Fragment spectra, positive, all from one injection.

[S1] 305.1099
strong (>30%): 96.951 100.022 [C4H6NS+] 153.101 169.077
medium (5-30%): 91.056 91.962 96.978 114.959 [C3O3P+] 114.987 116.055 118.152 136.960 140.035 142.947 154.052 154.105 160.963 163.015 169.117 170.088 171.071 199.068 212.236 213.250 227.985 235.123 275.158 287.158
weak (<5%): 168.021
ID: C12H21N2O3PS, seen as [M+H]+; assigned to diazinon, CCOP(=S)(OCC)Oc1cc(C)nc(C(C)C)n1. (p = 1.00). Elutes at 6.6 min.
Chance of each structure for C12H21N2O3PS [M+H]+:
- diazinon, CCOP(=S)(OCC)Oc1cc(C)nc(C(C)C)n1 1.00
- something else 0.00

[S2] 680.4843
strong (>30%): 439.202 [C26H32O4P+] 495.265 [C30H40O4P+] 496.266 551.326 [C34H48O4P+] 552.329 607.390 [C38H56O4P+ (loss of C4H11N)]
medium (5-30%): 251.046 327.082 328.077 383.139 [C22H24O4P+] 384.140 440.204 441.207 497.271 553.325 608.390 [C37H55NO4P+ (loss of C5H12)] 609.396 663.456 [C42H64O4P+ (loss of NH3)] 664.465
weak (<5%): 307.106 [C16H20O4P+]
ID: Composition C42H67NO4P+; not identified further. (p = 0.94). Elutes at 8.4 min.

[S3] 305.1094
strong (>30%): 153.101 169.078
medium (5-30%): 71.086 [C5H11+] 96.951 100.021 [C4H6NS+] 112.042 114.962 [H4O3PS+] 153.045 154.105 167.114 170.084 171.075
weak (<5%): 94.066 [C6H8N+] 97.954 99.996 100.988 110.101 138.073 141.064 154.052 155.066 161.982 190.164 240.971 249.149 267.890
ID: C12H21N2O3PS, seen as [M+H]+; assigned to diazinon, CCOP(=S)(OCC)Oc1cc(C)nc(C(C)C)n1. Likely class: Carboxylic acids and derivatives. (p = 1.00). Elutes at 6.0 min.
Chance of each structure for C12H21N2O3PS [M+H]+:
- diazinon, CCOP(=S)(OCC)Oc1cc(C)nc(C(C)C)n1 1.00
- something else 0.00

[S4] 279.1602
strong (>30%): 149.022 [C8H5O3+]
medium (5-30%): 70.020 93.034 [C6H5O+] 103.052 [C8H7+] 121.027 [C7H5O2+] 147.860 150.035 151.001 151.023 156.891 170.102 170.154 171.963 174.901 179.106 [C11H15O2+] 183.024 184.041 207.086 233.910 235.065 236.113 239.157 249.049 257.908 268.911
weak (<5%): 151.159 260.122
ID: Composition C16H23O4+; not identified further. (p = 0.98). Elutes at 6.2 min.
Chance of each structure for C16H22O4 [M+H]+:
- Dibutyl phthalate, CCCCOC(=O)c1ccccc1C(=O)OCCCC 0.35
- Diisobutyl phthalate, CC(C)COC(=O)c1ccccc1C(=O)OCC(C)C 0.04
- Octyl hydrogen phthalate, CCCCCCCCOC(=O)c1ccccc1C(=O)O 0.03
- something else 0.58

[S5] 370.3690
strong (>30%): 100.112 [C6H14N+] 142.158 [C9H20N+]
medium (5-30%): 143.160 202.179 [C11H24NO2+] 370.367 [C23H48NO2+ precursor]
ID: Ion C23H48NO2+, likely [M+H]+ of C23H47NO2; structure open. (p = 0.96). Elutes at 6.0 min.
Chance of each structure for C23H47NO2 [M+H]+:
- CCCCCCCCCCCCOC(=O)CCN(CCCC)CCCC (in silico) 0.15
- something else 0.85

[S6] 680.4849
strong (>30%): 383.141 [C22H24O4P+] 439.201 [C26H32O4P+] 495.265 [C30H40O4P+] 496.263 [C29H39NO4P+] 551.326 [C34H48O4P+] 607.390 [C38H56O4P+ (loss of C4H11N)]
medium (5-30%): 251.043 327.076 384.143 440.204 441.201 497.272 552.332 553.332 608.392 663.451 [C42H64O4P+ (loss of NH3)] 664.456 665.457
weak (<5%): 133.104 609.401 [C38H58O4P+ (loss of C4H9N)]
ID: Composition C42H67NO4P+; not identified further. (p = 0.94). Elutes at 8.1 min.

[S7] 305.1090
strong (>30%): 96.951 100.020 [C4H6NS+] 153.102 169.077
medium (5-30%): 79.100 91.050 91.073 98.952 101.025 102.016 103.913 105.066 113.032 114.961 [H4O3PS+] 116.955 117.022 117.063 120.021 124.986 128.055 132.944 143.083 154.105 157.947 164.199 170.079 171.075 182.887 202.053 223.982 242.097 243.934 249.832 285.835 286.862
ID: C12H21N2O3PS, seen as [M+H]+; assigned to diazinon, CCOP(=S)(OCC)Oc1cc(C)nc(C(C)C)n1. (p = 1.00). Elutes at 6.4 min.
Chance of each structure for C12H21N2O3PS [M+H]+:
- diazinon, CCOP(=S)(OCC)Oc1cc(C)nc(C(C)C)n1 1.00
- something else 0.00

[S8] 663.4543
strong (>30%): 439.204 [C26H32O4P+] 495.264 [C30H40O4P+] 551.323 [C34H48O4P+] 552.330 607.391 [C38H56O4P+ (loss of C4H8)]
medium (5-30%): 115.075 117.088 235.056 240.236 251.044 [C12H12O4P+] 257.033 [C14H10O3P+] 289.013 289.125 329.171 345.155 345.877 346.163 383.133 401.227 [C24H34O3P+] 408.769 411.264 439.871 440.201 471.857 483.831 496.265 553.335 557.167 567.286 574.347 597.282 607.634 608.407 661.454 661.502 661.850
ID: Composition C42H64O4P+; not identified further. (p = 0.99). Elutes at 7.5 min.
Chance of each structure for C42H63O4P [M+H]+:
- Tris(2,4-di-tert-butylphenyl)phosphate, CC(C)(C)c1ccc(OP(=O)(Oc2ccc(C(C)(C)C)cc2C(C)(C)C)Oc2ccc(C(C)(C)C)cc2C(C)(C)C)c(C(C)(C)C)c1 0.43
- tris(2,6-ditert-butylphenyl) phosphate, CC(C)(C)c1cccc(C(C)(C)C)c1OP(=O)(Oc1c(C(C)(C)C)cccc1C(C)(C)C)Oc1c(C(C)(C)C)cccc1C(C)(C)C 0.07
- tris(2,5-ditert-butylphenyl) phosphate, CC(C)(C)c1ccc(C(C)(C)C)c(OP(=O)(Oc2cc(C(C)(C)C)ccc2C(C)(C)C)Oc2cc(C(C)(C)C)ccc2C(C)(C)C)c1 0.05
- something else 0.45

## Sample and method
MS platform: maXis
Study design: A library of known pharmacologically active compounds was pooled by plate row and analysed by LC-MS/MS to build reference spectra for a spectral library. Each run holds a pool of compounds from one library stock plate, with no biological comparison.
Dose: 10 µM
Extract: methanol
Run type: standard
Title: NIH Pharmacologically Active Library
MassIVE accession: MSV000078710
